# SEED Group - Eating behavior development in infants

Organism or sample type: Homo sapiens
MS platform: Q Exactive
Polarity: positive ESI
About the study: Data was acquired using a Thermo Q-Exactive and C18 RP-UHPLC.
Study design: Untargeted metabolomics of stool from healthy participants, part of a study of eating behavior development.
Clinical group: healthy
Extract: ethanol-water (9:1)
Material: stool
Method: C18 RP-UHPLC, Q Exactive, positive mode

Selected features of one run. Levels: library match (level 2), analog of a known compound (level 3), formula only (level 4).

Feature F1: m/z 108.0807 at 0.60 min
56.9652	35
59.0496	7
65.0389	13 (C5H5+ (C2H5N lost))
84.0809	13
91.0542	239 (C7H7+ (NH3 lost))
92.0576	10
93.0573	192 (C6H7N+•)
94.0606	7
98.9752	8
108.0807	1000 (precursor)
Interpretation: Ion formula C7H10N+; adduct and structure open.

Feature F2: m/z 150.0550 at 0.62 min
56.9653	25
67.0546	73 (C5H7+ (C3HNO2 lost))
89.0598	33
94.0652	339 (C6H8N+ (C2O2 lost))
106.0652	129 (C7H8N+ (CO2 lost))
122.0601	250 (C7H8NO+ (CO lost))
128.0192	23
129.0203	17
132.0444	12
150.0551	1000 (precursor)
Interpretation: Ion formula C8H8NO2+; adduct and structure open.

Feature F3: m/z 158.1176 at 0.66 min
70.0654	336 (C4H8N+ (C4H8O2 lost))
71.0494	705 (C4H7O+ (C4H9NO lost))
72.0810	117 (C4H10N+ (C4H6O2 lost))
86.0601	554 (C4H8NO+ (C4H8O lost))
87.0679	482
88.0758	173 (C4H10NO+ (C4H6O lost))
98.0964	1000 (C6H12N+ (C2H4O2 lost))
112.0757	821 (C6H10NO+ (C2H6O lost))
140.1070	413 (C8H14NO+ (H2O lost))
158.1177	955 (precursor)
Interpretation: Ion formula C8H16NO2+; adduct and structure open.

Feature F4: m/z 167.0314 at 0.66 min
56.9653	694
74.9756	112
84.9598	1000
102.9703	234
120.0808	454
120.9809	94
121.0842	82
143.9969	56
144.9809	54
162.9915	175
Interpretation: Unassigned.

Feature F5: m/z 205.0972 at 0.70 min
118.0651	97 (C8H8N+ (C3H5NO2 lost))
132.0808	51 (C9H10N+ (C2H3NO2 lost))
144.0808	140 (C10H10N+ (CH3NO2 lost))
146.0600	867 (C9H8NO+ (C2H5NO lost))
147.0635	40
159.0917	89 (C10H11N2+ (CH2O2 lost))
170.0601	47 (C11H8NO+ (H2O + NH3 lost))
188.0706	1000 (C11H10NO2+ (NH3 lost))
189.0739	68
Interpretation: Tryptophan, C11H12N2O2, [M+H]+, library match (level 2). SMILES NC(Cc1c[nH]c2ccccc12)C(=O)O Alternative with the same formula: O=C(O)CNCc1c[nH]c2ccccc12.

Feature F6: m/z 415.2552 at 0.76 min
70.0654	1000 (C4H8N+)
72.0811	259 (C4H10N+)
86.0965	198 (C5H12N+)
89.0598	326 (C4H9O2+)
116.0706	186 (C5H10NO2+)
133.0859	169
171.1493	155 (C9H19N2O+)
187.1080	244 (C8H15N2O3+)
215.1396	163 (C10H19N2O3+)
217.1185	738 (C9H17N2O4+ (C10H18N2O2 lost))
Interpretation: Ion C19H35N4O6+, likely [M+H]+ of C19H34N4O6; structure open.

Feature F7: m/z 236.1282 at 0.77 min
70.0654	31
87.0679	36
91.0542	39
119.0730	178 (C8H9N+•)
120.0809	232 (C8H10N+ (C5H8O3 lost))
166.0863	228 (C9H12NO2+ (C4H6O lost))
172.1121	108 (C12H14N+ (CH2O2 + H2O lost))
190.1227	1000 (C12H16NO+ (CH2O2 lost))
191.1270	56
236.1282	163 (precursor)
Interpretation: Ion C13H18NO3+, likely [M+H]+ of C13H17NO3; structure open.
Candidates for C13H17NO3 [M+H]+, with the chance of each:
  0.19 CC(=O)C(C)NC(Cc1ccccc1)C(=O)O (in silico)
  0.81 not listed

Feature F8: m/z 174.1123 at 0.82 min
56.9652	331
70.0654	353 (C4H8N+ (C4H8O3 lost))
83.0493	254 (C5H7O+ (C3H9NO2 lost))
86.0965	250 (C5H12N+ (C3H4O3 lost))
87.0441	352 (C4H7O2+ (C4H9NO lost))
88.0757	1000 (C4H10NO+ (C4H6O2 lost))
99.0440	541 (C5H7O2+ (C3H9NO lost))
100.0757	298 (C5H10NO+ (C3H6O2 lost))
112.0757	285 (C6H10NO+ (C2H6O2 lost))
128.1070	246 (C7H14NO+ (CH2O2 lost))
Interpretation: Ion C8H16NO3+, likely [M+H]+ of C8H15NO3; structure open.

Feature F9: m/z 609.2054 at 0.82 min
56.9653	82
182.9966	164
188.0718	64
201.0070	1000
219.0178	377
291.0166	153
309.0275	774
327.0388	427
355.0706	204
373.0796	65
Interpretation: No annotation.

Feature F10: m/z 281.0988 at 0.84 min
74.0602	25
120.0656	110 (C4H10NO3+ (C6H3N5O lost))
120.0805	64
136.0618	1000 (C5H6N5+ (C5H7NO4 lost))
162.0411	727 (C6H4N5O+ (C4H9NO3 lost))
166.0863	37
175.0866	32
200.0706	41
246.0759	24
281.0987	83 (precursor)
Interpretation: Ion C10H13N6O4+, likely [M+H]+ of C10H12N6O4; structure open.
Candidates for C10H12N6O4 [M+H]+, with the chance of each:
  0.47 3-hydroxy-2-(7H-purin-6-ylcarbamoylamino)butanoic acid, CC(O)C(NC(=O)Nc1ncnc2nc[nH]c12)C(=O)O
  0.53 not listed

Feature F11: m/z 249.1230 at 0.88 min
86.0965	252 (C5H12N+ (C8H5NO3 lost))
144.0808	414 (C10H10N+ (C3H7NO3 lost))
158.0965	725 (C11H12N+ (C2H5NO3 lost))
168.0807	220 (C12H10N+ (CH7NO3 lost))
172.0757	515 (C11H10NO+ (C2H7NO2 lost))
188.0707	206 (C11H10NO2+ (C2H7NO lost))
214.0863	518 (C13H12NO2+ (H2O + NH3 lost))
231.1129	274 (C13H15N2O2+ (H2O lost))
232.0968	1000 (C13H14NO3+ (NH3 lost))
249.1229	163 (precursor)
Interpretation: Ion formula C13H17N2O3+; adduct and structure open.
Candidates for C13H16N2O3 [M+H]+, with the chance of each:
  0.20 2-amino-3-[2-(2-hydroxyethyl)-1H-indol-3-yl]propanoic acid, NC(Cc1c(CCO)[nH]c2ccccc12)C(=O)O
  0.80 not listed

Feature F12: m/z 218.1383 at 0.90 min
69.0702	191 (C5H9+ (C5H11NO4 lost))
72.0810	236 (C4H10N+ (C6H10O4 lost))
84.0445	141 (C4H6NO+ (C6H14O3 lost))
87.0441	227 (C4H7O2+ (C6H13NO2 lost))
139.0517	160
149.0122	159
154.1227	372 (C9H16NO+ (CH2O2 + H2O lost))
158.0812	252 (C7H12NO3+ (C3H8O lost))
172.1332	1000 (C9H18NO2+ (CH2O2 lost))
200.1281	208 (C10H18NO3+ (H2O lost))
Interpretation: Ion formula C10H20NO4+; adduct and structure open.

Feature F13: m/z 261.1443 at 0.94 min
84.0445	345 (C4H6NO+ (C7H15NO4 lost))
86.0602	24 (C4H8NO+ (C7H13NO4 lost))
86.0965	1000 (C5H12N+ (C6H9NO5 lost))
87.0997	26
130.0499	138 (C5H8NO3+ (C6H13NO2 lost))
132.1019	633 (C6H14NO2+ (C5H7NO3 lost))
133.1053	26
142.0499	30 (C6H8NO3+ (C5H13NO2 lost))
198.1124	149 (C10H16NO3+ (CH5NO2 lost))
244.1179	134 (C11H18NO5+ (NH3 lost))
Interpretation: [M+H]+, C11H20N2O5, CC(C)CC(NC(=O)CCC(N)C(=O)O)C(=O)O, gamma-Glutamylleucine [level 2] Isomers are not excluded.

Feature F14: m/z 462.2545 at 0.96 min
72.0810	47
84.0444	42
85.0285	110 (C4H5O2+)
86.0965	99
89.0597	1000 (C4H9O2+)
126.0550	40
133.0860	638
177.1123	182 (C8H17O4+)
283.1747	848 (C12H27O7+ (C6H13NO5 lost))
284.1782	40
Interpretation: Ion C18H40NO12+, likely [M+NH4]+ of C18H36O12; structure open. Likely class: Organooxygen compounds.
Candidates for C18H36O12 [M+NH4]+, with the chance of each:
  0.20 OCCOCCOCCOCCOCCOCCOC1OC(CO)C(O)C(O)C1O (in silico)
  0.80 not listed

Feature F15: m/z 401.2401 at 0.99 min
70.0654	706 (C4H8N+)
72.0810	69 (C4H10N+)
86.0965	127 (C5H12N+)
101.0711	47 (C4H9N2O+)
142.1228	75 (C8H16NO+)
187.1078	1000 (C8H15N2O3+)
187.1438	221 (C9H19N2O2+)
215.1393	63 (C10H19N2O3+ (C8H14N2O3 lost))
217.1188	70 (C9H17N2O4+ (C9H16N2O2 lost))
229.1551	47 (C11H21N2O3+ (C7H12N2O3 lost))
Interpretation: Ion C18H33N4O6+, likely [M+H]+ of C18H32N4O6; structure open.
Candidates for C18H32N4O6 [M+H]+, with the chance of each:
  0.08 CCC(C)C(NC(=O)C(N)C(C)O)C(=O)N1CCCC1C(=O)NC(C)C(=O)O (in silico)
  0.06 CC(C)CC(NC(=O)C(N)C(C)O)C(=O)N1CCCC1C(=O)NC(C)C(=O)O (in silico)
  0.86 not listed

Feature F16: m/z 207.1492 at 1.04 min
72.0810	410 (C4H10N+ (C8H9NO lost))
91.0542	152 (C7H7+ (C5H12N2O lost))
120.0808	139 (C8H10N+ (C4H9NO lost))
136.0758	25
147.0636	35
148.0758	26
189.0741	53
190.1226	1000 (C12H16NO+ (NH3 lost))
191.1260	57
207.1492	252 (precursor)
Interpretation: Ion C12H19N2O+, likely [M+H]+ of C12H18N2O; structure open.
Candidates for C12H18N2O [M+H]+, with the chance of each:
  0.22 N-(4-aminobutyl)-2-phenylacetamide, NCCCCNC(=O)Cc1ccccc1 (in silico)
  0.78 not listed

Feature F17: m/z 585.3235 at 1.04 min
70.0654	554 (C4H8N+)
72.0810	65 (C4H10N+)
120.0809	72 (C8H10N+)
126.0550	191 (C6H8NO2+)
143.1179	108 (C7H15N2O+)
171.1129	205 (C8H15N2O2+)
199.1078	99 (C9H15N2O3+)
217.1184	583 (C9H17N2O4+)
314.1703	1000 (C14H24N3O5+)
415.2185	84 (C18H31N4O7+ (C8H14N2O2 lost))
Interpretation: Ion C26H45N6O9+, likely [M+H]+ of C26H44N6O9; structure open.

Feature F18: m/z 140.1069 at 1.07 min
56.9652	376
74.0967	87 (C4H12N+ (C4H2O lost))
94.0652	231 (C6H8N+ (C2H6O lost))
95.0855	81 (C7H11+ (CH3NO lost))
98.0601	738 (C5H8NO+ (C3H6 lost))
108.0808	483 (C7H10N+ (CH4O lost))
112.0757	148 (C6H10NO+ (C2H4 lost))
122.0602	102
123.0441	81
140.1069	1000 (precursor)
Interpretation: Ion C8H14NO+, likely [M+H]+ of C8H13NO; structure open.

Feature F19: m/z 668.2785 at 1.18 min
84.0446	307 (C4H6NO+)
126.0550	1000 (C6H8NO2+)
130.0652	172 (C9H8N+)
138.0550	191 (C7H8NO2+)
188.0708	428 (C11H10NO2+)
204.0870	311 (C8H14NO5+)
205.0977	173 (C11H13N2O2+)
285.0860	297
302.1130	517 (C15H16N3O4+)
319.1400	793
Interpretation: Ion C29H42N5O13+, likely [M+H]+ of C29H41N5O13; structure open.

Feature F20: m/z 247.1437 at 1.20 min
60.0812	494 (C3H10N+ (C11H9NO2 lost))
85.0285	207
86.0965	173
144.0808	82 (C10H10N+ (C4H9NO2 lost))
146.0600	465 (C9H8NO+ (C5H11NO lost))
161.0647	181
188.0706	1000 (C11H10NO2+ (C3H9N lost))
189.0741	56
202.1073	101
247.1440	72 (precursor)
Interpretation: C14H18N2O2, [M+H]+: Hypaphorine or an isomer (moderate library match). [N+](C)(C)(C)C(Cc1c[nH]c2ccccc12)C(=O)[O-]

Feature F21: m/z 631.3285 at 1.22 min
70.0654	421 (C4H8N+)
72.0810	265 (C4H10N+)
138.0548	53 (C7H8NO2+)
159.1128	342 (C7H15N2O2+)
187.1077	275 (C8H15N2O3+)
201.1229	128 (C9H17N2O3+)
245.1131	1000 (C10H17N2O5+)
286.1747	123 (C11H22N6O3+•)
346.1600	115
387.2241	111
Interpretation: Ion C27H47N6O11+, likely [M+H]+ of C27H46N6O11; structure open.

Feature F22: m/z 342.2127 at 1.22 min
70.0654	205
87.0441	266 (C4H7O2+)
89.0597	527 (C4H9O2+)
103.0390	1000 (C4H7O3+)
131.0704	134 (C6H11O3+)
133.0859	330
147.0652	185 (C6H11O4+ (C8H21NO4 lost))
191.0912	161
279.1432	181 (C12H23O7+ (C2H9NO lost))
297.1536	257 (C12H25O8+ (C2H7N lost))
Interpretation: Ion formula C14H32NO8+; adduct and structure open.

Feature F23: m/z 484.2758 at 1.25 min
70.0654	562 (C4H8N+)
72.0810	60 (C4H10N+)
116.0707	143 (C5H10NO2+)
131.0815	57 (C5H11N2O2+)
143.1177	106 (C7H15N2O+)
171.1127	133 (C8H15N2O2+)
199.1073	74 (C9H15N2O3+)
213.1233	1000 (C10H17N2O3+)
314.1702	70 (C14H24N3O5+ (C8H14N2O2 lost))
405.7089	58
Interpretation: Ion C22H38N5O7+, likely [M+H]+ of C22H37N5O7; structure open.
Candidates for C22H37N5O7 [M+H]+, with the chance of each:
  0.16 CC(N)C(=O)NC(C(=O)NC(C(=O)N1CCCC1C(=O)N1CCCC1C(=O)O)C(C)O)C(C)C (in silico)
  0.84 not listed

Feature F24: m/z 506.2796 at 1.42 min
70.0654	96
85.0283	38
86.0965	53
89.0598	1000 (C4H9O2+)
126.0552	114
133.0859	688
138.0551	50
177.1121	189 (C8H17O4+)
215.1388	40
327.2013	531 (C14H31O8+ (C6H13NO5 lost))
Interpretation: Ion C20H44NO13+, likely [M+NH4]+ of C20H40O13; structure open.
Candidates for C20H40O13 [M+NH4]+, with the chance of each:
  0.20 OCCOCCOCCOCCOCCOCCOCCOC1OC(CO)C(O)C(O)C1O (in silico)
  0.80 not listed

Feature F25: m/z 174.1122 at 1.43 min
56.9653	771
70.0655	504 (C4H8N+ (C4H8O3 lost))
72.0811	1000 (C4H10N+ (C4H6O3 lost))
84.9598	936
86.0965	715 (C5H12N+ (C3H4O3 lost))
87.0442	478 (C4H7O2+ (C4H9NO lost))
100.9910	464
112.0757	576 (C6H10NO+ (C2H6O2 lost))
128.1070	649 (C7H14NO+ (CH2O2 lost))
165.0072	452
Interpretation: Ion C8H16NO3+, likely [M+H]+ of C8H15NO3; structure open.

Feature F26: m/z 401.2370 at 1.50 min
70.0654	1000 (C4H8N+)
72.0810	80 (C4H10N+)
86.0965	253 (C5H12N+)
89.0597	159 (C4H9O2+)
133.0857	94
187.1077	933 (C8H15N2O3+)
187.1438	202 (C9H19N2O2+)
215.1391	110 (C10H19N2O3+ (C8H14N2O3 lost))
217.1184	215 (C9H17N2O4+ (C9H16N2O2 lost))
229.1546	239 (C11H21N2O3+ (C7H12N2O3 lost))
Interpretation: Ion C18H33N4O6+, likely [M+H]+ of C18H32N4O6; structure open.

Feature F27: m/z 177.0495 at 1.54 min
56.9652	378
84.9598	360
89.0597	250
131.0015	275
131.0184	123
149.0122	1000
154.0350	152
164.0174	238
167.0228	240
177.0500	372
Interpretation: No confident match or formula.

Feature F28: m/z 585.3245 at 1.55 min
70.0654	492 (C4H8N+)
72.0810	49 (C4H10N+)
126.0552	76 (C6H8NO2+)
143.1182	103 (C7H15N2O+)
171.1128	194 (C8H15N2O2+)
199.1077	128 (C9H15N2O3+)
217.1185	566 (C9H17N2O4+)
314.1704	1000 (C14H24N3O5+)
315.1736	62
415.2179	69 (C18H31N4O7+ (C8H14N2O2 lost))
Interpretation: Ion C26H45N6O9+, likely [M+H]+ of C26H44N6O9; structure open. Likely class: Polypeptides.

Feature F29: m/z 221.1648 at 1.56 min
86.0965	1000 (C5H12N+ (C8H9NO lost))
91.0542	275 (C7H7+ (C6H14N2O lost))
120.0808	140 (C8H10N+ (C5H11NO lost))
161.9581	128
176.0707	110
189.0435	143
198.0484	119
204.1385	406 (C13H18NO+ (NH3 lost))
207.0543	128
221.1650	726 (precursor)
Interpretation: Ion C13H21N2O+, likely [M+H]+ of C13H20N2O; structure open.
Candidates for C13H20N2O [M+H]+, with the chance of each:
  0.22 N-(5-aminopentyl)-2-phenylacetamide, NCCCCCNC(=O)Cc1ccccc1 (in silico)
  0.78 not listed

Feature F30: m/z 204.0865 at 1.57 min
56.9652	328
81.0700	337 (C6H9+ (C2H5NO5 lost))
84.0445	576 (C4H6NO+ (C4H8O4 lost))
85.0285	499 (C4H5O2+ (C4H9NO3 lost))
126.0550	1000 (C6H8NO2+ (C2H6O3 lost))
138.0548	665 (C7H8NO2+ (CH6O3 lost))
139.0513	475
144.0657	316 (C6H10NO3+ (C2H4O2 lost))
160.0569	730
162.1126	604
Interpretation: Ion formula C8H14NO5+; adduct and structure open.
Candidates, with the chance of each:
  0.11 N-Acetyl-D-Mannosamine, CC(=O)NC(C=O)C(O)C(O)C(O)CO as [M+H-H2O]+
  0.09 N-acetylglucosamine, CC(=O)NC1C(O)OC(CO)C(O)C1O as [M+H-H2O]+
  0.08 CC1=NC2C(O1)OC(CO)C(O)C2O as [M+H]+
  0.72 not listed
